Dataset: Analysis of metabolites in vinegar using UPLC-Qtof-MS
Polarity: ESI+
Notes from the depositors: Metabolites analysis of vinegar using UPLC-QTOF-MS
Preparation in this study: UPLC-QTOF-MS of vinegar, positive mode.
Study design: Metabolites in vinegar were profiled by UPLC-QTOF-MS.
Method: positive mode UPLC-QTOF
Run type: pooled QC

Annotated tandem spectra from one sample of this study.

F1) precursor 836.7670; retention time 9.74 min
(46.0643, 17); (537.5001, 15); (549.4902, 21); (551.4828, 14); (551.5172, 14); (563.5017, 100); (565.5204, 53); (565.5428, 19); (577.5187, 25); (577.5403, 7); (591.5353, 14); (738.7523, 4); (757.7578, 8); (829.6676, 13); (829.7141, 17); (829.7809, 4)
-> Composition C52H102NO6+; not identified further. Likely class: Glycerolipids.
Assigned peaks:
- 549.4902 = C35H65O4+
- 563.5017 = C36H67O4+
- 565.5204 = C36H69O4+
- 577.5187 = C37H69O4+
- 591.5353 = C38H71O4+
- 738.7523 = C51H96NO+ loss of CH6O5

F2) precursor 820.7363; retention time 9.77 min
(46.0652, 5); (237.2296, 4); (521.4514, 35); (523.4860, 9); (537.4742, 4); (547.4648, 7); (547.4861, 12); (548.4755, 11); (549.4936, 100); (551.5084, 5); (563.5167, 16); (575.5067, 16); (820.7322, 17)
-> triacylglycerol; TG 48:2; C51H94O6; [M+NH4]+.
Assigned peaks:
- 46.0652 = C2H8N+
- 521.4514 = C33H61O4+
- 547.4648 = C35H63O4+
- 547.4861 = C32H67O6+
- 575.5067 = C37H67O4+
- 820.7322 = precursor

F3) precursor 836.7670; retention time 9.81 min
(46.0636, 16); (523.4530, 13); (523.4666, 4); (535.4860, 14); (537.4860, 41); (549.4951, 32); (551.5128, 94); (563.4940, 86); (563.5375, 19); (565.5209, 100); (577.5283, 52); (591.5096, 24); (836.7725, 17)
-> Composition C52H102NO6+; not identified further. Likely class: Glycerolipids.
Assigned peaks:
- 523.4666 = C33H63O4+
- 537.4860 = C34H65O4+
- 563.5375 = C37H71O3+
- 565.5209 = C36H69O4+
- 836.7725 = precursor

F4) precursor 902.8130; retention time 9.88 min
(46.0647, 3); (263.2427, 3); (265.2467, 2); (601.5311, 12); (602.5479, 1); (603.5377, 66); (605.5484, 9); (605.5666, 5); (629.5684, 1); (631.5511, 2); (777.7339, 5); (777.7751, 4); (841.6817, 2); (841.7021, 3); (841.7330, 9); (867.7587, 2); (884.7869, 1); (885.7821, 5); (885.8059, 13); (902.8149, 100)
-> triacylglycerol; TG 54:3; C57H104O6; [M+NH4]+. Only the total of carbons and double bonds is known.
Assigned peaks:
- 46.0647 = C2H8N+
- 601.5311 = C36H73O6+
- 603.5377 = C39H71O4+
- 605.5484 = C39H73O4+
- 777.7339 = C50H97O5+ loss of C7H11NO
- 885.7821 = C57H105O6+ loss of NH3
- 902.8149 = precursor

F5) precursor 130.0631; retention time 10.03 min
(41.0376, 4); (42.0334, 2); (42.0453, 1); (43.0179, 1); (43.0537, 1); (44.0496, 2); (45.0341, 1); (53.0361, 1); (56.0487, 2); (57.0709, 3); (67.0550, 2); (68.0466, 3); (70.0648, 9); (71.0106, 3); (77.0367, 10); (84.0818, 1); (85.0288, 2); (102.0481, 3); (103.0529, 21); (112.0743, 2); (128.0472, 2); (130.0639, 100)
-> Composition C9H8N+; not identified further.
Assigned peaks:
- 41.0376 = C3H5+ loss of C6H3N
- 42.0334 = C2H4N+ loss of C7H4
- 77.0367 = C6H5+ loss of C3H3N
- 103.0529 = C8H7+ loss of HCN
- 130.0639 = precursor
Candidates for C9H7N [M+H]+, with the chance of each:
- Isoquinoline, c1ccc2cnccc2c1 (11%)
- Quinoline, c1ccc2ncccc2c1 (7%)
- other (82%)

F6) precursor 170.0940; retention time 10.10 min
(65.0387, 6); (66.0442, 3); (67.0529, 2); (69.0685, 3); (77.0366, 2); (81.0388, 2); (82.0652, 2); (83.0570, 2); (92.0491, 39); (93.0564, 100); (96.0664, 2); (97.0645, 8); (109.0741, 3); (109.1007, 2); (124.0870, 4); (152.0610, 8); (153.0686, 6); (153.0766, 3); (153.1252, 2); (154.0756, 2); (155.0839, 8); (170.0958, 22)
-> Composition C12H12N+; not identified further. Likely class: Benzene and substituted derivatives.
Assigned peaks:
- 65.0387 = C5H5+ loss of C7H7N
- 92.0491 = C6H6N+ loss of C6H6
- 153.0686 = C12H9+ loss of NH3
- 170.0958 = precursor
